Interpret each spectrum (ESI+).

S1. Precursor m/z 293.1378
Large [above 30% of base peak]: 107.086 [C8H11+ (C8H10O5 lost)]; 153.091 [C9H13O2+ (C7H8O3 lost)]; 293.136 [C16H21O5+ (precursor)]. Medium [5-30%]: 69.070 [C5H9+]; 81.070 [C6H9+]; 91.054 [C7H7+]; 93.070 [C7H9+]; 95.085 [C7H11+ (C9H10O5 lost)]; 109.101 [C8H13+ (C8H8O5 lost)]; 119.086 [C9H11+ (C7H10O5 lost)]; 125.096 [C8H13O+ (C8H8O4 lost)]; 135.081 [C9H11O+ (C7H10O4 lost)]; 154.095; 168.102; 179.070 [C10H11O3+ (C6H10O2 lost)]; 223.116; 229.123 [C15H17O2+ (CH2O2 + H2O lost)]; 229.159; 247.134 [C15H19O3+ (CH2O2 lost)]; 257.117 [C16H17O3+ (2 H2O lost)]; 275.127 [C16H19O4+ (H2O lost)]; 275.200.
Call: Ion C16H21O5+, likely [M+H]+ of C16H20O5; structure open. Estimated probability 0.71. Eluted at 3.1 min.

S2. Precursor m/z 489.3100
Large [above 30% of base peak]: 70.065 [C4H8N+]; 86.097 [C5H12N+]; 180.102 [C10H14NO2+]; 229.155 [C11H21N2O3+]; 263.139 [C14H19N2O3+]. Medium [5-30%]: 72.081 [C4H10N+]; 89.060; 102.068; 104.053; 120.081 [C8H10N+]; 133.086; 166.086 [C9H12NO2+]; 185.092 [C8H13N2O3+]; 186.059; 199.181 [C11H23N2O+]; 227.175 [C12H23N2O2+]; 230.158; 233.165 [C14H21N2O+]; 264.142; 345.145 [C18H21N2O5+ (C8H20N2 lost)]; 399.288; 417.300.
Call: Ion C26H41N4O5+, likely [M+H]+ of C26H40N4O5; structure open. Likely class: Polypeptides. Estimated probability 0.90. Eluted at 3.0 min.

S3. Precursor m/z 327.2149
Large [above 30% of base peak]: 67.055 [C5H7+]; 69.070 [C5H9+]; 79.055 [C6H7+]; 81.070 [C6H9+]; 93.070 [C7H9+]; 95.086 [C7H11+]; 105.070 [C8H9+]; 107.085 [C8H11+]; 119.086 [C9H11+]; 121.101 [C9H13+]; 131.086 [C10H11+ (C8H20O5 lost)]; 133.101 [C10H13+ (C8H18O5 lost)]; 145.101 [C11H13+ (C7H18O5 lost)]; 151.076 [C9H11O2+ (C9H20O3 lost)]; 202.084; 211.148 [C16H19+ (C2H12O5 lost)]; 229.159 [C16H21O+ (C2H10O4 lost)]; 273.185 [C18H25O2+ (3 H2O lost)]; 291.195 [C18H27O3+ (2 H2O lost)]. Medium [5-30%]: 91.054 [C7H7+]; 109.101 [C8H13+]; 123.080 [C8H11O+].
Call: The ion is C18H31O5+. Estimated probability 0.92. Eluted at 3.1 min.

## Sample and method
Sample origin: Rattus norvegicus
MS platform: Q Exactive
Preparation in this study: Fecal pellets (50 mg) extracted with 50% MeOH, bead homogenized, lyophilized, resuspended in 50% MeOH; Vanquish UHPLC Kinetex C18, Q Exactive, positive mode, MS/MS.
Material: feces
Data set: ONR RatStudy
Tags: Sleep Deprivation
MassIVE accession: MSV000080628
